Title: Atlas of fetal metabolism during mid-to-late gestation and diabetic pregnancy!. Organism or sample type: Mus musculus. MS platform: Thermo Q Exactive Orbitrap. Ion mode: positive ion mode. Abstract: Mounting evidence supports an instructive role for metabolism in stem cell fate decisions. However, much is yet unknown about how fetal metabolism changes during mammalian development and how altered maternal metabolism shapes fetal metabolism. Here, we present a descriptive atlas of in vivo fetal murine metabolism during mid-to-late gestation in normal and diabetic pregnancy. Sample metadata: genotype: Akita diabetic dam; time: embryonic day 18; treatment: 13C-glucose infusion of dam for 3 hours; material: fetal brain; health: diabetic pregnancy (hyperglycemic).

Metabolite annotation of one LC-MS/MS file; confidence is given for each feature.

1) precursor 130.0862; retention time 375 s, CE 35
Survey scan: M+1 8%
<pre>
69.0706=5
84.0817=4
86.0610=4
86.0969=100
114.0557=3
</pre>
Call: The ion is C6H12NO2+.
Fragment ions: 69.0706: C5H9+ loss of CH3NO2 | 86.0610: C4H8NO+ loss of C2H4O | 86.0969: C5H12N+ loss of CO2

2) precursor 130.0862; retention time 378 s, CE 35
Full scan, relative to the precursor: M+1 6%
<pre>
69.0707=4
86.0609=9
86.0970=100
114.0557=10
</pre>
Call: The ion is C6H12NO2+.
Fragment ions: 69.0707: C5H9+ loss of CH3NO2 | 86.0609: C4H8NO+ loss of C2H4O | 86.0970: C5H12N+ loss of CO2 | 114.0557: C5H8NO2+ loss of CH4

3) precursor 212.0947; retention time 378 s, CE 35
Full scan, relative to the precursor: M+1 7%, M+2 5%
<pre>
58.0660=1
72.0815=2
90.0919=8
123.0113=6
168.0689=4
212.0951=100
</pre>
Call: The ion is C7H18NO4S+. Class: Organic sulfonic acids and derivatives.
Fragment ions: 58.0660: C3H8N+ | 72.0815: C4H10N+ | 90.0919: C4H12NO+ | 123.0113: C3H7O3S+ loss of C4H11NO | 168.0689: C5H14NO3S+ loss of C2H4O | 212.0951: precursor

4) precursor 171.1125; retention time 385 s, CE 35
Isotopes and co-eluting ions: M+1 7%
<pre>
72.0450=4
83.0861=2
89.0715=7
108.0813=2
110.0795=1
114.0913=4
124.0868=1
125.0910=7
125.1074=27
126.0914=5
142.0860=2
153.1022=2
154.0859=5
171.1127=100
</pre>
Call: The ion is C8H15N2O2+.
Fragment ions: 72.0450: C3H6NO+ loss of C5H9NO | 83.0861: C6H11+ loss of C2H4N2O2 | 89.0715: C3H9N2O+ loss of C5H6O | 108.0813: C7H10N+ loss of CH5NO2 | 114.0913: C6H12NO+ loss of C2H3NO | 125.1074: C7H13N2+ loss of CH2O2 | 126.0914: C7H12NO+ loss of CH3NO | 142.0860: C7H12NO2+ loss of CH3N | 153.1022: C8H13N2O+ loss of H2O | 154.0859: C8H12NO2+ loss of NH3 | 171.1127: precursor
Candidates for C8H14N2O2 [M+H]+, with the chance of each: 1,5-diazecane-2,6-dione, O=C1CCCCNC(=O)CCN1 (0.10) | something else (0.90)

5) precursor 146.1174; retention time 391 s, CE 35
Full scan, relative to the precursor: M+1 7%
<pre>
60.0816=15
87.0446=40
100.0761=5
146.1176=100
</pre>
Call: The ion is C7H16NO2+.
Fragment ions: 60.0816: C3H10N+ loss of C4H6O2 | 87.0446: C4H7O2+ loss of C3H9N | 100.0761: C5H10NO+ loss of C2H6O | 146.1176: precursor

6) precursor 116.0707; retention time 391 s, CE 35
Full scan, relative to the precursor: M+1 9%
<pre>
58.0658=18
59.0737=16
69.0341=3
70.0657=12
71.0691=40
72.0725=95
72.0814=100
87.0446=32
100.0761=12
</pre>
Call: C5H10NO2+; most likely C5H9NO2 as [M+H]+. No structure assigned.
Fragment ions: 58.0658: C3H8N+ loss of C2H2O2 | 70.0657: C4H8N+ loss of CH2O2 | 72.0814: C4H10N+ loss of CO2 | 87.0446: C4H7O2+ loss of CH3N
Candidates for C5H9NO2 [M+H]+, with the chance of each: Proline, O=C(O)C1CCCN1 (0.39) | something else (0.61)

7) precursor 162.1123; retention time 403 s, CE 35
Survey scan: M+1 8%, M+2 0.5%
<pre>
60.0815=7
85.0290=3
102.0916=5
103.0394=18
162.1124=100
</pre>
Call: The ion is C7H16NO3+.
Fragment ions: 60.0815: C3H10N+ | 85.0290: C4H5O2+ loss of C3H11NO | 102.0916: C5H12NO+ loss of C2H4O2 | 103.0394: C4H7O3+ loss of C3H9N | 162.1124: precursor

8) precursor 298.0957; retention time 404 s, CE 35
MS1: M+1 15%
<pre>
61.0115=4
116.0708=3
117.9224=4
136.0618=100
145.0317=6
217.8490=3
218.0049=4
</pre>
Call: 5'-methylthioadenosine, CSCC1OC(n2cnc3c(N)ncnc32)C(O)C1O; C11H15N5O3S, [M+H]+. No standard was run. Class: 5'-deoxyribonucleosides.
Fragment ions: 136.0618: C5H6N5+ protonated adenine | 145.0317: C6H9O2S+
Candidates for C11H15N5O3S [M+H]+, with the chance of each: 5'-methylthioadenosine, CSCC1OC(n2cnc3c(N)ncnc32)C(O)C1O (0.94) | something else (0.06)

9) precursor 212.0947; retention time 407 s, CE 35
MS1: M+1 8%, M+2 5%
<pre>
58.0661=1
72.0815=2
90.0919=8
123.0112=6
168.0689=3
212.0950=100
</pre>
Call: The ion is C7H18NO4S+. Class: Organic sulfonic acids and derivatives.
Fragment ions: 58.0661: C3H8N+ | 72.0815: C4H10N+ | 90.0919: C4H12NO+ | 123.0112: C3H7O3S+ loss of C4H11NO | 168.0689: C5H14NO3S+ loss of C2H4O | 212.0950: precursor

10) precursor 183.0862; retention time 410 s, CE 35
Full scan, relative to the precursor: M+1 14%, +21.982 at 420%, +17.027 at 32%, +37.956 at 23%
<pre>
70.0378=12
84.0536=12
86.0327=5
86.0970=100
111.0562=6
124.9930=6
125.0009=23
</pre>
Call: Unassigned.

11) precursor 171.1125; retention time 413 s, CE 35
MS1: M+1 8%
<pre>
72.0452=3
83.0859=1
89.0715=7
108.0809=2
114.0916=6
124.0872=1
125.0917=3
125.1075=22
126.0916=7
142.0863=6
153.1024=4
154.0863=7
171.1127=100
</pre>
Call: The ion is C8H15N2O2+.
Fragment ions: 72.0452: C3H6NO+ loss of C5H9NO | 83.0859: C6H11+ loss of C2H4N2O2 | 89.0715: C3H9N2O+ loss of C5H6O | 108.0809: C7H10N+ loss of CH5NO2 | 114.0916: C6H12NO+ loss of C2H3NO | 125.1075: C7H13N2+ loss of CH2O2 | 126.0916: C7H12NO+ loss of CH3NO | 142.0863: C7H12NO2+ loss of CH3N | 153.1024: C8H13N2O+ loss of H2O | 154.0863: C8H12NO2+ loss of NH3 | 171.1127: precursor
Candidates for C8H14N2O2 [M+H]+, with the chance of each: 1,5-diazecane-2,6-dione, O=C1CCCCNC(=O)CCN1 (0.10) | something else (0.90)

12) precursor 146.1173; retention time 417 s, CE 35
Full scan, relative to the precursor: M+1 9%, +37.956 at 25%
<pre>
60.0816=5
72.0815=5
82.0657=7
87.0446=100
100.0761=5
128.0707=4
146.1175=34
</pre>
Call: The ion is C7H16NO2+.
Fragment ions: 60.0816: C3H10N+ loss of C4H6O2 | 72.0815: C4H10N+ loss of C3H6O2 | 82.0657: C5H8N+ loss of C2H8O2 | 87.0446: C4H7O2+ loss of C3H9N | 100.0761: C5H10NO+ loss of C2H6O | 146.1175: precursor

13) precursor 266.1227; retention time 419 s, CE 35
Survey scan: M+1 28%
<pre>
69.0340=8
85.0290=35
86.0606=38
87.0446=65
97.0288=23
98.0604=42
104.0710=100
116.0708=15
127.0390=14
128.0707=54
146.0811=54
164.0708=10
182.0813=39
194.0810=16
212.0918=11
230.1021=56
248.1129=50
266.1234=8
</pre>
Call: Not annotated.

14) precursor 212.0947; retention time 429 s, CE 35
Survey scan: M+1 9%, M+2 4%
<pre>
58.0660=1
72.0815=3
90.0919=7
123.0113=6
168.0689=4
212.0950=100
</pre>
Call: The ion is C7H18NO4S+. Class: Organic sulfonic acids and derivatives.
Fragment ions: 58.0660: C3H8N+ | 72.0815: C4H10N+ | 90.0919: C4H12NO+ | 123.0113: C3H7O3S+ loss of C4H11NO | 168.0689: C5H14NO3S+ loss of C2H4O | 212.0950: precursor

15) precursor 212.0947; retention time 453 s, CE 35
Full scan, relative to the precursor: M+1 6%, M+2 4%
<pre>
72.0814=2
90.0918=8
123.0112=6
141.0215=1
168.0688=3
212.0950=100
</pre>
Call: The ion is C7H18NO4S+. Class: Organic sulfonic acids and derivatives.
Fragment ions: 72.0814: C4H10N+ | 90.0918: C4H12NO+ | 123.0112: C3H7O3S+ loss of C4H11NO | 141.0215: C3H9O4S+ loss of C4H9N | 168.0688: C5H14NO3S+ loss of C2H4O | 212.0950: precursor

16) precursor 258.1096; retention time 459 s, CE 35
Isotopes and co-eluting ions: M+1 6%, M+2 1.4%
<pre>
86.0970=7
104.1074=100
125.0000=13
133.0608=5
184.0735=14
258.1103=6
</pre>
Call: [M+H]+ of Glycero-3-phosphocholine (C8H20NO6P); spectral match. C[N+](C)(C)CCOP(=O)([O-])OCC(O)CO. Belongs to Lipids and lipid-like molecules > Glycerophospholipids.
Fragment ions: 86.0970: C5H12N+ | 104.1074: C5H14NO+ | 125.0000: C2H6O4P+ | 184.0735: C5H15NO4P+ loss of C3H6O2 | 258.1103: precursor

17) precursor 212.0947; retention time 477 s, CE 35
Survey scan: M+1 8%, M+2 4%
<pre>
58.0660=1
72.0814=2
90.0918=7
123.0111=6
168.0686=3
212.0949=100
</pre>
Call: The ion is C7H18NO4S+. Class: Organic sulfonic acids and derivatives.
Fragment ions: 58.0660: C3H8N+ | 72.0814: C4H10N+ | 90.0918: C4H12NO+ | 123.0111: C3H7O3S+ loss of C4H11NO | 168.0686: C5H14NO3S+ loss of C2H4O | 212.0949: precursor

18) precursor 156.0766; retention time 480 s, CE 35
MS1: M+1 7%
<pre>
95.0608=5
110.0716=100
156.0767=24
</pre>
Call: histidine, NC(Cc1c[nH]cn1)C(=O)O; C6H9N3O2, [M+H]+. No standard was run. Class: Carboxylic acids and derivatives.
Fragment ions: 95.0608: C5H7N2+ loss of CH3NO2 | 110.0716: C5H8N3+ histidine immonium | 156.0767: precursor
Candidates for C6H9N3O2 [M+H]+, with the chance of each: histidine, NC(Cc1c[nH]cn1)C(=O)O (0.90) | something else (0.10)

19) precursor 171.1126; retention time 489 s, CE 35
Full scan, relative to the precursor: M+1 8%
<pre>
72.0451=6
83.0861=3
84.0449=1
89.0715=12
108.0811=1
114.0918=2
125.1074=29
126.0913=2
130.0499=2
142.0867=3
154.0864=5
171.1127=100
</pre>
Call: The ion is C8H15N2O2+.
Fragment ions: 72.0451: C3H6NO+ loss of C5H9NO | 83.0861: C6H11+ loss of C2H4N2O2 | 84.0449: C4H6NO+ loss of C4H9NO | 89.0715: C3H9N2O+ loss of C5H6O | 108.0811: C7H10N+ loss of CH5NO2 | 114.0918: C6H12NO+ loss of C2H3NO | 125.1074: C7H13N2+ loss of CH2O2 | 126.0913: C7H12NO+ loss of CH3NO | 142.0867: C7H12NO2+ loss of CH3N | 154.0864: C8H12NO2+ loss of NH3 | 171.1127: precursor
Candidates for C8H14N2O2 [M+H]+, with the chance of each: 1,5-diazecane-2,6-dione, O=C1CCCCNC(=O)CCN1 (0.10) | something else (0.90)

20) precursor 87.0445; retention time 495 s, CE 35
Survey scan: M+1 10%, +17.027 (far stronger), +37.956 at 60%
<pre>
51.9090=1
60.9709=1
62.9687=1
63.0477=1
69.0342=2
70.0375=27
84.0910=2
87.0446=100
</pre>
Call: No annotation.

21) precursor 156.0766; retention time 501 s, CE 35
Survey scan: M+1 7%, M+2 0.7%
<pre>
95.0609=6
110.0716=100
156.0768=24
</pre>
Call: histidine, NC(Cc1c[nH]cn1)C(=O)O; C6H9N3O2, [M+H]+. No standard was run. Class: Carboxylic acids and derivatives.
Fragment ions: 95.0609: C5H7N2+ loss of CH3NO2 | 110.0716: C5H8N3+ histidine immonium | 156.0768: precursor
Candidates for C6H9N3O2 [M+H]+, with the chance of each: histidine, NC(Cc1c[nH]cn1)C(=O)O (0.91) | something else (0.09)

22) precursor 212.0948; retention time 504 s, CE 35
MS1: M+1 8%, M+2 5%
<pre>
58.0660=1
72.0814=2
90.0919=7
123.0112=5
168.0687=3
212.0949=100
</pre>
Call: The ion is C7H18NO4S+. Class: Organic sulfonic acids and derivatives.
Fragment ions: 58.0660: C3H8N+ | 72.0814: C4H10N+ | 90.0919: C4H12NO+ | 123.0112: C3H7O3S+ loss of C4H11NO | 168.0687: C5H14NO3S+ loss of C2H4O | 212.0949: precursor

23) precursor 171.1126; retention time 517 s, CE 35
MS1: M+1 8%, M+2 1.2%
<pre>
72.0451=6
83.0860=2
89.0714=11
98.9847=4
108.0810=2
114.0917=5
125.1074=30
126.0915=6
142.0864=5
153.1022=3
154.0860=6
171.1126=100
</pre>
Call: The ion is C8H15N2O2+.
Fragment ions: 72.0451: C3H6NO+ loss of C5H9NO | 83.0860: C6H11+ loss of C2H4N2O2 | 89.0714: C3H9N2O+ loss of C5H6O | 108.0810: C7H10N+ loss of CH5NO2 | 114.0917: C6H12NO+ loss of C2H3NO | 125.1074: C7H13N2+ loss of CH2O2 | 126.0915: C7H12NO+ loss of CH3NO | 142.0864: C7H12NO2+ loss of CH3N | 153.1022: C8H13N2O+ loss of H2O | 154.0860: C8H12NO2+ loss of NH3 | 171.1126: precursor

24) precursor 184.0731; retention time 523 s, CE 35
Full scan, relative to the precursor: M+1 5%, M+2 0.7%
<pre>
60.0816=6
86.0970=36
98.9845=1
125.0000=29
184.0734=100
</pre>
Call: The ion is C5H15NO4P+.
Fragment ions: 60.0816: C3H10N+ | 86.0970: C5H12N+ loss of H3PO4 | 98.9845: H4O4P+ loss of C5H11N | 125.0000: C2H6O4P+ loss of C3H9N | 184.0734: precursor

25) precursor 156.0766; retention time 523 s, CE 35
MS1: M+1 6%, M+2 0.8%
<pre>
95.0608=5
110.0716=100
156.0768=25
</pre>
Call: histidine, NC(Cc1c[nH]cn1)C(=O)O; C6H9N3O2, [M+H]+. No standard was run. Class: Carboxylic acids and derivatives.
Fragment ions: 95.0608: C5H7N2+ loss of CH3NO2 | 110.0716: C5H8N3+ histidine immonium | 156.0768: precursor
Candidates for C6H9N3O2 [M+H]+, with the chance of each: histidine, NC(Cc1c[nH]cn1)C(=O)O (0.91) | something else (0.09)

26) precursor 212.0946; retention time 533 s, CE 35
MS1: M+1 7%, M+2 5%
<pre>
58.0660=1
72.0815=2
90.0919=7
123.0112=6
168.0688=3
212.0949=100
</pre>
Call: The ion is C7H18NO4S+. Class: Organic sulfonic acids and derivatives.
Fragment ions: 58.0660: C3H8N+ | 72.0815: C4H10N+ | 90.0919: C4H12NO+ | 123.0112: C3H7O3S+ loss of C4H11NO | 168.0688: C5H14NO3S+ loss of C2H4O | 212.0949: precursor

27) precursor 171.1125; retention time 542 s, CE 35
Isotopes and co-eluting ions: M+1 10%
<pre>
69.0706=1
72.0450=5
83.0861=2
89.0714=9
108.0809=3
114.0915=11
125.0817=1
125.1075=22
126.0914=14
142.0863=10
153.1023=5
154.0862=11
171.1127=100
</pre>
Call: The ion is C8H15N2O2+.
Fragment ions: 72.0450: C3H6NO+ loss of C5H9NO | 83.0861: C6H11+ loss of C2H4N2O2 | 89.0714: C3H9N2O+ loss of C5H6O | 108.0809: C7H10N+ loss of CH5NO2 | 114.0915: C6H12NO+ loss of C2H3NO | 125.1075: C7H13N2+ loss of CH2O2 | 126.0914: C7H12NO+ loss of CH3NO | 142.0863: C7H12NO2+ loss of CH3N | 153.1023: C8H13N2O+ loss of H2O | 154.0862: C8H12NO2+ loss of NH3 | 171.1127: precursor

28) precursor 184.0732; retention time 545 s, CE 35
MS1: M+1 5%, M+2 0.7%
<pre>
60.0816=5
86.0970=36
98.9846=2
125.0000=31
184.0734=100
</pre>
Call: The ion is C5H15NO4P+.
Fragment ions: 60.0816: C3H10N+ | 86.0970: C5H12N+ loss of H3PO4 | 98.9846: H4O4P+ loss of C5H11N | 125.0000: C2H6O4P+ loss of C3H9N | 184.0734: precursor

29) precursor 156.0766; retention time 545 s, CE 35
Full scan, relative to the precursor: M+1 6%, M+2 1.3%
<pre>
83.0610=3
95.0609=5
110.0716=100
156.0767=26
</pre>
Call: histidine, NC(Cc1c[nH]cn1)C(=O)O; C6H9N3O2, [M+H]+. No standard was run. Class: Carboxylic acids and derivatives.
Fragment ions: 95.0609: C5H7N2+ loss of CH3NO2 | 110.0716: C5H8N3+ histidine immonium | 156.0767: precursor
Candidates for C6H9N3O2 [M+H]+, with the chance of each: histidine, NC(Cc1c[nH]cn1)C(=O)O (0.91) | something else (0.09)
